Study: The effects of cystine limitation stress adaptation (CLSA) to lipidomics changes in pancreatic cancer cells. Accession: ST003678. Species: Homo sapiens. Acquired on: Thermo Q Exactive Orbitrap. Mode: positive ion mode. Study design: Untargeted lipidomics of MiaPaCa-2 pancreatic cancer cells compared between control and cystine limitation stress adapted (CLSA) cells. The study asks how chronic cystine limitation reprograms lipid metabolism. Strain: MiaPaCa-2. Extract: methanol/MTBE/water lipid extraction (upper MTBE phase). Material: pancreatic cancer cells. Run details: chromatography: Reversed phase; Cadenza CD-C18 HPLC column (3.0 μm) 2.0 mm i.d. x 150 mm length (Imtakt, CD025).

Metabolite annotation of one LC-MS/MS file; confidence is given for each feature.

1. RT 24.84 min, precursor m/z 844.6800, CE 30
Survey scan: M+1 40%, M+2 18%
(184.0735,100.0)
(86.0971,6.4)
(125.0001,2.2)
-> Likely formula C48H94NO8P ([M+H]+, ion C48H95NO8P+). Class: Glycerophospholipids. Confidence 1.00.
Annotated peaks: 86.0971 C5H12N+; 184.0735 C5H15NO4P+

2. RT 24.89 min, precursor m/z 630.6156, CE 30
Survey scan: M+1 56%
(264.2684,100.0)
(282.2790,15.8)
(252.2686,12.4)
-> ceramide; Cer 18:1;O2/24:1; C42H81NO3; [M+H-H2O]+.
Annotated peaks: 252.2686 C17H34N+; 264.2684 C18H34N+; 282.2790 C18H36NO+

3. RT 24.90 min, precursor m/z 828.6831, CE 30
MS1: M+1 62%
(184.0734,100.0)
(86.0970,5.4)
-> Level 3: PC O-40:2 | C48H94NO7P | [M+H]+.
Annotated peaks: 86.0970 C5H12N+; 184.0734 C5H15NO4P+

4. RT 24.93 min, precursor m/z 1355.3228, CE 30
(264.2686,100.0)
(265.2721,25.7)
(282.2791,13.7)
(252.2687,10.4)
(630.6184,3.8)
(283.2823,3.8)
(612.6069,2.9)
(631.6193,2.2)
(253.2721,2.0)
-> Not annotated.

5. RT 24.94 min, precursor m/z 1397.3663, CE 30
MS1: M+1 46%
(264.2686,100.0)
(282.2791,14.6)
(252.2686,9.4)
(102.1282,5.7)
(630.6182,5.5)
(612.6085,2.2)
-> Not annotated.

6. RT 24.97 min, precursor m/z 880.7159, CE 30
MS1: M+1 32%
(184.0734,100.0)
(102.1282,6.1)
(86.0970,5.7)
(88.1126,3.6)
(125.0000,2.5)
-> [M+H]+ of PC O-44:4, C52H98NO7P (rule-based lipid annotation).
Annotated peaks: 86.0970 C5H12N+; 102.1282 C6H16N+; 184.0734 C5H15NO4P+

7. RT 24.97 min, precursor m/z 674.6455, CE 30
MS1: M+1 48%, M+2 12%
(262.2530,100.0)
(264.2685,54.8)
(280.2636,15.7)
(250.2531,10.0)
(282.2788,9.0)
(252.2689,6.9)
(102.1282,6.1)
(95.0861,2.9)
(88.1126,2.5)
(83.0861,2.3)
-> ceramide; Cer 44:3;O2; C44H83NO3; [M+H]+.
Annotated peaks: 102.1282 C6H16N+; 250.2531 C17H32N+; 252.2689 C17H34N+; 262.2530 C18H32N+; 264.2685 C18H34N+; 280.2636 C18H34NO+; 282.2788 C18H36NO+

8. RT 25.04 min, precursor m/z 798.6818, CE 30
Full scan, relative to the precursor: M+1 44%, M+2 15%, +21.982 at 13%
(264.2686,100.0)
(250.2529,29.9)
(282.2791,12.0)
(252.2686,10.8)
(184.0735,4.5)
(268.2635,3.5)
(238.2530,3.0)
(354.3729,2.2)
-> Level 3: HexCer 18:1;O2/23:0 | C47H91NO8 | [M+H]+. Double-bond positions are not determined.
Annotated peaks: 250.2529 C17H32N+; 252.2686 C17H34N+; 264.2686 C18H34N+; 282.2791 C18H36NO+

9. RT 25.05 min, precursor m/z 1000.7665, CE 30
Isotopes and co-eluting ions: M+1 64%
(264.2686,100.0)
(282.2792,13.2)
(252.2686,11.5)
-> Likely formula C56H105NO13 ([M+H]+, ion C56H106NO13+). Class: Sphingolipids. Confidence 1.00.
Annotated peaks: 252.2686 C17H34N+; 264.2686 C18H34N+; 282.2792 C18H36NO+

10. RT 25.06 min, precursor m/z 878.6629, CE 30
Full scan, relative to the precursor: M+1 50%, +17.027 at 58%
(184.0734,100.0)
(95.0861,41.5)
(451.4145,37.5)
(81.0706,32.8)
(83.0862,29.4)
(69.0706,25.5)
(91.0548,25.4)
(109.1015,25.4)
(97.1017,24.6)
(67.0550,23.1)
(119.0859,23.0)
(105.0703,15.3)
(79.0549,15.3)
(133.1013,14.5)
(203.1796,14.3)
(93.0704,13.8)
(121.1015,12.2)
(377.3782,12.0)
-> Precursor ion composition C51H93NO8P+; no structure assigned.
Annotated peaks: 67.0550 C5H7+; 69.0706 C5H9+; 79.0549 C6H7+; 81.0706 C6H9+; 83.0862 C6H11+; 91.0548 C7H7+; 93.0704 C7H9+; 95.0861 C7H11+; 97.1017 C7H13+; 105.0703 C8H9+; 109.1015 C8H13+; 119.0859 C9H11+; 121.1015 C9H13+; 133.1013 C10H13+; 184.0734 C5H15NO4P+; 203.1796 C15H23+; 377.3782 C26H49O+; 451.4145 C29H55O3+

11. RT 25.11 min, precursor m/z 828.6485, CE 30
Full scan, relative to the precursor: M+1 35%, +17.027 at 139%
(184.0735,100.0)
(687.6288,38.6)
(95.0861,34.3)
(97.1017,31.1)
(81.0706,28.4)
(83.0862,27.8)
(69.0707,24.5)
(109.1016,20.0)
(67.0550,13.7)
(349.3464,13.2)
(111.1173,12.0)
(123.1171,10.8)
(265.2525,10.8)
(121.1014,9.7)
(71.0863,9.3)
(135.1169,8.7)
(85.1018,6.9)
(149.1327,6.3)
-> Ion formula C47H91NO8P+; adduct and structure open. Class: Glycerophospholipids. Confidence 0.99.
Annotated peaks: 67.0550 C5H7+; 69.0707 C5H9+; 71.0863 C5H11+; 81.0706 C6H9+; 83.0862 C6H11+; 85.1018 C6H13+; 95.0861 C7H11+; 97.1017 C7H13+; 109.1016 C8H13+; 111.1173 C8H15+; 121.1014 C9H13+; 123.1171 C9H15+; 135.1169 C10H15+; 149.1327 C11H17+; 184.0735 C5H15NO4P+; 265.2525 C18H33O+; 349.3464 C24H45O+; 687.6288 C45H83O4+

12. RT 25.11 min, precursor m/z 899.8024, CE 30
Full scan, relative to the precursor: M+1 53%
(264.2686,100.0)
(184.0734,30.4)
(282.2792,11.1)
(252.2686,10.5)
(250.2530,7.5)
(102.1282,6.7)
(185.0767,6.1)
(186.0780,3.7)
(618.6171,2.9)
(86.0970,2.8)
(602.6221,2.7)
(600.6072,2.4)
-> No annotation.
